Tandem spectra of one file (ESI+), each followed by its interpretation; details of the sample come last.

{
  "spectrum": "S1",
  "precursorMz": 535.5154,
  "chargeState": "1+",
  "peaks": [[83.085,7,"C6H11+"],[95.085,4,"C7H11+"],[97.101,8,"C7H13+"],[100.075,4,"C5H10NO+"],[111.080,3],[111.117,3],[114.091,4,"C6H12NO+"],[121.101,3],[128.107,4],[135.117,4],[149.132,4],[233.226,8,"C17H29+"],[251.237,14,"C17H31O+"],[268.263,100,"C17H34NO+"],[269.267,18]]
}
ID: Ion formula C34H67N2O2+; adduct and structure open. Class: Fatty Acyls. Retention time: 14.1 min.

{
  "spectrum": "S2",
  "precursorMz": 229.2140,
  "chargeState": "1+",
  "peaks": [[69.069,5,"C5H9+"],[71.086,10,"C5H11+"],[79.054,4,"C6H7+"],[81.070,7,"C6H9+"],[83.049,6,"C5H7O+"],[83.086,12,"C6H11+"],[85.101,19,"C6H13+"],[89.060,34],[93.070,3,"C7H9+"],[95.085,14,"C7H11+"],[97.064,6,"C6H9O+"],[97.102,7,"C7H13+"],[101.060,6,"C5H9O2+"],[103.075,34,"C5H11O2+"],[109.101,4,"C8H13+"],[111.079,4,"C7H11O+"],[117.090,13,"C6H13O2+"],[121.101,4,"C9H13+"],[125.096,6,"C8H13O+"],[131.107,6,"C7H15O2+ (C7H14 lost)"],[135.116,4],[145.122,3,"C8H17O2+ (C6H12 lost)"],[159.138,4,"C9H19O2+ (C5H10 lost)"],[191.180,4],[229.216,100,"C14H29O2+ (precursor)"]]
}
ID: Ion formula C14H29O2+; adduct and structure open. Class: Fatty Acyls. Retention time: 14.2 min.

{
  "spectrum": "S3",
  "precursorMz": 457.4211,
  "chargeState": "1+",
  "peaks": [[69.069,4,"C5H9+"],[71.085,9,"C5H11+"],[81.070,8,"C6H9+"],[83.086,6,"C6H11+"],[85.101,24,"C6H13+"],[89.059,8],[95.085,21,"C7H11+"],[97.101,7,"C7H13+"],[103.076,7,"C5H11O2+"],[109.101,10,"C8H13+"],[111.117,5,"C8H15+"],[123.116,6,"C9H15+"],[211.205,83,"C14H27O+"],[212.209,12],[229.216,100,"C14H29O2+"],[230.221,11],[247.227,15,"C14H31O3+"]]
}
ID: Ion formula C28H57O4+; adduct and structure open. Retention time: 14.2 min.

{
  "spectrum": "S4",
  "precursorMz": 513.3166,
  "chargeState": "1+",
  "peaks": [[81.070,10,"C6H9+"],[93.070,5,"C7H9+"],[95.086,5,"C7H11+"],[107.085,7,"C8H11+"],[109.101,7,"C8H13+"],[121.101,8,"C9H13+"],[123.116,4,"C9H15+"],[135.116,5,"C10H15+"],[147.118,4],[151.074,6,"C9H11O2+"],[154.062,4],[197.080,100,"C10H13O4+"],[198.084,9],[235.096,16,"C13H15O4+"],[237.112,8,"C13H17O4+"],[263.128,10,"C15H19O4+"],[329.248,4,"C22H33O2+"],[513.322,12,"C31H45O6+ (precursor)"]]
}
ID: Level 4: C31H45O6+. Retention time: 14.9 min.

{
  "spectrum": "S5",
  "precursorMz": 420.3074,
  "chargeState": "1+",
  "peaks": [[79.017,7,"C5H3O+"],[81.032,6],[81.069,5,"C6H9+"],[84.080,8,"C5H10N+"],[95.086,6,"C7H11+"],[97.028,7,"C5H5O2+"],[109.029,10,"C6H5O2+"],[109.101,6,"C8H13+"],[125.023,100,"C6H5O3+"],[126.091,11,"C7H12NO+"],[142.049,10,"C6H8NO3+"],[143.118,15],[308.294,7,"C20H38NO+"],[402.299,12,"C25H40NO3+ (H2O lost)"],[420.311,79,"C25H42NO4+ (precursor)"]]
}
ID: Ion formula C25H42NO4+; adduct and structure open. Retention time: 15.5 min.

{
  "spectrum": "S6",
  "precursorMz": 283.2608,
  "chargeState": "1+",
  "peaks": [[69.070,33,"C5H9+"],[71.085,21,"C5H11+"],[79.054,36,"C6H7+"],[81.070,47,"C6H9+"],[83.085,95,"C6H11+"],[85.101,37,"C6H13+"],[88.076,21],[93.070,44,"C7H9+"],[95.085,76,"C7H11+"],[97.065,52,"C6H9O+"],[97.101,85,"C7H13+"],[107.085,45,"C8H11+"],[109.101,53,"C8H13+"],[111.080,40,"C7H11O+"],[111.116,30,"C8H15+"],[115.075,22,"C6H11O2+"],[121.101,60,"C9H13+"],[123.117,22,"C9H15+"],[125.095,40,"C8H13O+"],[135.116,56,"C10H15+"],[139.111,48,"C9H15O+"],[143.107,18,"C8H15O2+"],[149.132,49,"C11H17+"],[153.127,44,"C10H17O+"],[163.148,40],[167.143,39,"C11H19O+"],[171.138,17,"C10H19O2+"],[177.164,29],[181.158,29,"C12H21O+"],[191.179,21],[195.174,27,"C13H23O+ (C5H12O lost)"],[209.191,26],[247.242,100,"C18H31+ (2 H2O lost)"],[248.245,16],[265.252,98,"C18H33O+ (H2O lost)"],[266.257,24]]
}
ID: Ion formula C18H35O2+; adduct and structure open. Retention time: 16.0 min.

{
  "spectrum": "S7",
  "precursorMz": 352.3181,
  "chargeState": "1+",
  "peaks": [[69.070,4],[74.060,100,"C3H8NO+"],[75.063,5],[79.055,4],[81.069,7,"C6H9+"],[83.085,11,"C6H11+"],[93.070,4],[95.085,15,"C7H11+"],[97.101,6,"C7H13+"],[107.087,5],[109.101,9,"C8H13+"],[121.101,5,"C9H13+"],[123.117,4],[135.118,4],[279.268,4,"C19H35O+ (C3H7NO lost)"],[352.321,40,"C22H42NO2+ (precursor)"]]
}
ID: Ion formula C22H42NO2+; adduct and structure open. Retention time: 16.1 min.

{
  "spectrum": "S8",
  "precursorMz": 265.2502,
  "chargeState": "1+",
  "peaks": [[67.055,5,"C5H7+"],[69.070,7,"C5H9+"],[79.054,7,"C6H7+"],[81.070,15,"C6H9+"],[83.086,9,"C6H11+"],[93.070,7,"C7H9+"],[95.085,22,"C7H11+"],[97.101,10,"C7H13+"],[107.085,6,"C8H11+"],[109.101,12,"C8H13+"],[111.080,5,"C7H11O+"],[121.100,13,"C9H13+"],[123.116,8,"C9H15+"],[135.117,8,"C10H15+"],[149.133,7,"C11H17+"],[151.148,6,"C11H19+"],[163.148,7,"C12H19+"],[247.242,28,"C18H31+ (H2O lost)"],[248.247,6],[265.253,100,"C18H33O+ (precursor)"]]
}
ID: Ion formula C18H33O+; adduct and structure open. Class: Fatty Acyls. May be an in-source fragment of S6. Retention time: 16.1 min.

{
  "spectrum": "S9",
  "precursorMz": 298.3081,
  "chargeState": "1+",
  "peaks": [[88.075,4,"C4H10NO+"],[102.092,10,"C5H12NO+"],[116.106,5,"C6H14NO+"],[130.123,2,"C7H16NO+"],[298.311,100,"C19H40NO+ (precursor)"]]
}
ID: Ion C19H40NO+, likely [M+H]+ of C19H39NO; structure open. Class: Fatty Acyls. Retention time: 16.6 min.

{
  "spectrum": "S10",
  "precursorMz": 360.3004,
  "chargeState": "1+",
  "peaks": [[69.069,3,"C5H9+"],[85.101,2,"C6H13+"],[86.096,5,"C5H12N+"],[88.076,7,"C4H10NO+"],[95.085,4,"C7H11+"],[102.092,5,"C5H12NO+"],[116.107,3,"C6H14NO+"],[122.073,4,"C5H13ClN+"],[192.113,3],[256.264,31,"C16H34NO+"],[257.268,4],[360.303,100,"C21H43ClNO+ (precursor)"]]
}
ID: Ion C21H43ClNO+, likely [M+H]+ of C21H42ClNO; structure open. Class: Fatty Acyls. Retention time: 16.9 min.
Candidates for C21H42ClNO [M+H]+, with the chance of each: CCCCCCCCCCCCCCCC(=O)NCCCCCCl (in silico) (0.22) | something else (0.78)

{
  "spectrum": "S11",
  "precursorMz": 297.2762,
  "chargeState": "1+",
  "peaks": [[69.070,34,"C5H9+"],[71.085,28,"C5H11+"],[79.054,30,"C6H7+"],[81.070,56,"C6H9+"],[83.085,89,"C6H11+"],[85.101,39,"C6H13+"],[93.070,56,"C7H9+"],[95.085,70,"C7H11+"],[97.064,45,"C6H9O+"],[97.101,74,"C7H13+"],[107.085,58,"C8H11+"],[109.101,43,"C8H13+"],[111.080,37,"C7H11O+"],[111.117,29,"C8H15+"],[121.101,59,"C9H13+"],[123.116,22,"C9H15+"],[125.096,36,"C8H13O+"],[129.090,17,"C7H13O2+"],[135.116,65,"C10H15+"],[139.111,44,"C9H15O+"],[143.106,17,"C8H15O2+"],[149.132,45,"C11H17+"],[153.127,37,"C10H17O+"],[163.147,35,"C12H19+"],[167.143,40,"C11H19O+"],[171.138,16,"C10H19O2+"],[177.164,27],[181.158,30,"C12H21O+"],[191.179,21],[195.174,24,"C13H23O+"],[205.193,16],[209.190,21,"C14H25O+ (C5H12O lost)"],[261.258,100,"C19H33+ (2 H2O lost)"],[262.261,17],[279.268,92,"C19H35O+ (H2O lost)"],[280.272,19]]
}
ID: Ion formula C19H37O2+; adduct and structure open. Retention time: 16.9 min.

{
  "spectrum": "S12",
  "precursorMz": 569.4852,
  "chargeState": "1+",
  "peaks": [[70.065,29,"C4H8N+"],[71.084,4],[81.069,5,"C6H9+"],[83.085,4,"C6H11+"],[85.101,6,"C6H13+"],[95.085,8,"C7H11+"],[97.101,9,"C7H13+"],[109.101,4],[115.086,100,"C5H11N2O+"],[116.070,23,"C5H10NO2+"],[123.116,4],[133.096,6,"C5H13N2O2+"],[237.220,5,"C16H29O+"],[267.267,30,"C18H35O+"],[268.271,5],[285.279,22,"C18H37O2+"],[286.283,4],[351.300,8,"C21H39N2O2+"],[352.284,9,"C21H38NO3+"],[369.311,5,"C21H41N2O3+"],[551.478,5,"C33H63N2O4+ (H2O lost)"],[569.488,92,"C33H65N2O5+ (precursor)"]]
}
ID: Ion C33H65N2O5+, likely [M+H]+ of C33H64N2O5; structure open. Class: Carboxylic acids and derivatives. Retention time: 17.2 min.
Candidates for C33H64N2O5 [M+H]+, with the chance of each: 5-amino-2-(8-dodecanoyloxyhexadecanoylamino)pentanoic acid, CCCCCCCCCCCC(=O)OC(CCCCCCCC)CCCCCCC(=O)NC(CCCN)C(=O)O (0.20) | CCCCCCCCCCCCCC(CC(=O)NC(CCCN)C(=O)O)OC(=O)CCCCCCCCCCC (in silico) (0.06) | CCCCCCCCCCCC(=O)OC(CCCCCCC)CCCCCCCC(=O)NC(CCCN)C(=O)O (in silico) (0.03) | something else (0.71)

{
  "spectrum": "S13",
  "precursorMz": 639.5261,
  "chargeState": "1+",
  "peaks": [[70.065,23,"C4H8N+"],[115.086,100,"C5H11N2O+"],[116.070,25,"C5H10NO2+"],[116.088,5],[133.097,7,"C5H13N2O2+"],[159.077,5,"C6H11N2O3+"],[351.300,4],[352.285,10],[639.530,54,"C37H71N2O6+ (precursor)"]]
}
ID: Ion C37H71N2O6+, likely [M+H]+ of C37H70N2O6; structure open. Class: Carboxylic acids and derivatives. Retention time: 17.7 min.

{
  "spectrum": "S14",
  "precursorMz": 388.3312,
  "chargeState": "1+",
  "peaks": [[69.070,3,"C5H9+"],[71.084,1,"C5H11+"],[81.070,1,"C6H9+"],[85.102,1,"C6H13+"],[86.096,4,"C5H12N+"],[88.075,5,"C4H10NO+"],[95.085,2,"C7H11+"],[102.091,4,"C5H12NO+"],[105.046,1,"C5H10Cl+"],[122.073,3,"C5H13ClN+"],[192.116,2],[284.295,24,"C18H38NO+"],[285.299,4],[388.334,100,"C23H47ClNO+ (precursor)"]]
}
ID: Ion formula C23H47ClNO+; adduct and structure open. Class: Fatty Acyls. Retention time: 18.1 min.

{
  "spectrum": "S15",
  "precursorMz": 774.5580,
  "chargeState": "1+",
  "peaks": [[67.054,9,"C5H7+"],[69.069,16,"C5H9+"],[81.070,39,"C6H9+"],[83.085,37,"C6H11+"],[93.069,7,"C7H9+"],[95.085,56,"C7H11+"],[97.101,41,"C7H13+"],[107.085,10,"C8H11+"],[109.101,39,"C8H13+"],[111.117,21,"C8H15+"],[121.101,17,"C9H13+"],[123.117,21,"C9H15+"],[125.132,7,"C9H17+"],[135.117,23,"C10H15+"],[137.132,10,"C10H17+"],[149.132,17,"C11H17+"],[155.010,12,"C3H8O5P+"],[163.148,11,"C12H19+"],[165.164,8,"C12H21+"],[247.242,9,"C18H31+"],[261.258,14,"C19H33+"],[265.252,21,"C18H33O+"],[279.268,23,"C19H35O+"],[308.295,9,"C20H38NO+"],[322.312,14],[339.288,25,"C21H39O3+"],[353.305,39,"C22H41O3+"],[354.307,9],[355.285,13,"C21H39O4+"],[369.302,8],[388.334,100],[389.337,20],[390.331,10],[633.544,31,"C40H73O5+"],[634.548,15],[774.562,32,"C42H81NO9P+ (precursor)"]]
}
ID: Ion C42H81NO9P+, likely [M+H]+ of C42H80NO9P; structure open. Class: Glycerophospholipids. Retention time: 18.2 min.

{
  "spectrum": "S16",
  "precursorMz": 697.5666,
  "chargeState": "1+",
  "peaks": [[70.065,12,"C4H8N+"],[115.086,100,"C5H11N2O+"],[116.070,18,"C5H10NO2+"],[133.096,5],[237.221,4,"C16H29O+"],[333.292,7],[351.302,7],[352.285,14,"C24H36N2+•"],[369.311,7,"C21H41N2O3+"],[697.570,61,"C40H77N2O7+ (precursor)"]]
}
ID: Ion formula C40H77N2O7+; adduct and structure open. Class: Carboxylic acids and derivatives. Retention time: 18.6 min.

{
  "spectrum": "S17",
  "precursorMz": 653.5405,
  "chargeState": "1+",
  "peaks": [[70.065,36,"C4H8N+"],[81.070,5,"C6H9+"],[83.085,7,"C6H11+"],[95.086,8,"C7H11+"],[97.076,3],[97.101,6,"C7H13+"],[109.101,5,"C8H13+"],[113.070,3],[115.087,100,"C5H11N2O+"],[116.070,35,"C5H10NO2+"],[116.088,7],[121.101,5,"C9H13+"],[133.097,9,"C5H13N2O2+"],[135.117,5,"C10H15+"],[141.065,3],[159.078,9],[209.189,3],[265.252,4,"C18H33O+"],[305.259,4,"C19H33N2O+"],[323.269,3],[324.253,16,"C19H34NO3+"],[339.289,28,"C21H39O3+"],[352.284,9,"C21H38NO3+"],[603.535,8],[653.544,11,"C38H73N2O6+ (precursor)"]]
}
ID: Ion C38H73N2O6+, likely [M+H]+ of C38H72N2O6; structure open. Class: Carboxylic acids and derivatives. Retention time: 18.9 min.
Candidates for C38H72N2O6 [M+H]+, with the chance of each: CCCCCCCCCCCC(CC(=O)NC(CCCN)C(=O)O)OC(=O)CC(O)CCCCCCCC1CC1CCCCCC (in silico) (0.10) | CCCCCCCCCCCC(CC(=O)NC(CCCN)C(=O)O)OC(=O)C(O)CCCCCCCCC1CC1CCCCCC (in silico) (0.05) | something else (0.85)

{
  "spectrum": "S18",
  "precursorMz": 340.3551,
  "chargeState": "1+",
  "peaks": [[88.075,15,"C4H10NO+"],[102.091,11,"C5H12NO+"],[116.107,3,"C6H14NO+"],[130.122,2,"C7H16NO+"],[340.357,100,"C22H46NO+ (precursor)"]]
}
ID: Ion formula C22H46NO+; adduct and structure open. Retention time: 19.1 min.
Candidates for C22H45NO [M+H]+, with the chance of each: Docosanamide, CCCCCCCCCCCCCCCCCCCCCC(N)=O (0.42) | something else (0.58)

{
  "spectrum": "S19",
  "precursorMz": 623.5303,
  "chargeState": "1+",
  "peaks": [[70.065,29,"C4H8N+"],[83.086,5,"C6H11+"],[95.085,5,"C7H11+"],[97.102,3],[109.101,5,"C8H13+"],[115.086,100,"C5H11N2O+"],[116.071,25,"C5H10NO2+"],[121.101,4],[133.097,6,"C5H13N2O2+"],[159.077,3],[237.221,4],[310.311,3],[352.286,9],[623.535,7,"C37H71N2O5+ (precursor)"]]
}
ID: Ion C37H71N2O5+, likely [M+H]+ of C37H70N2O5; structure open. Class: Carboxylic acids and derivatives. Retention time: 19.8 min.
Candidates for C37H70N2O5 [M+H]+, with the chance of each: CCCCCCC=CCCCCCCCC(=O)OC(CCCCCCCCCCCCC)CC(=O)NC(CCCN)C(=O)O (in silico) (0.12) | CCCCCCC=CCCCCCCCC(=O)OC(CCCCCCCC)CCCCCCC(=O)NC(CCCN)C(=O)O (0.10) | CCCCCCC=CCCCCCCCC(=O)OC(CCCCCCC)CCCCCCCC(=O)NC(CCCN)C(=O)O (in silico) (0.03) | something else (0.75)

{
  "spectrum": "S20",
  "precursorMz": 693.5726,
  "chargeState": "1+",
  "peaks": [[70.065,20,"C4H8N+"],[81.070,4],[85.101,5,"C6H13+"],[95.086,9,"C7H11+"],[109.101,6,"C8H13+"],[115.086,100,"C5H11N2O+"],[116.070,20,"C5H10NO2+"],[116.089,6],[133.097,6,"C5H13N2O2+"],[159.076,6,"C6H11N2O3+"],[377.318,7],[378.300,12,"C23H40NO3+"],[551.504,13,"C38H65NO+•"],[552.505,6],[693.576,68,"C41H77N2O6+ (precursor)"]]
}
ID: Ion C41H77N2O6+, likely [M+H]+ of C41H76N2O6; structure open. Retention time: 20.5 min.

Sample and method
Species: Burkholderia
Mass spectrometer: impact
Medium: LB
Strain: Burkholderia cenocepacia J2315 hmgA variant
Extract: ethyl acetate
Genotype: hmgA variant
Time: 48 h
Title: Burkholderia trimethoprim LB
MassIVE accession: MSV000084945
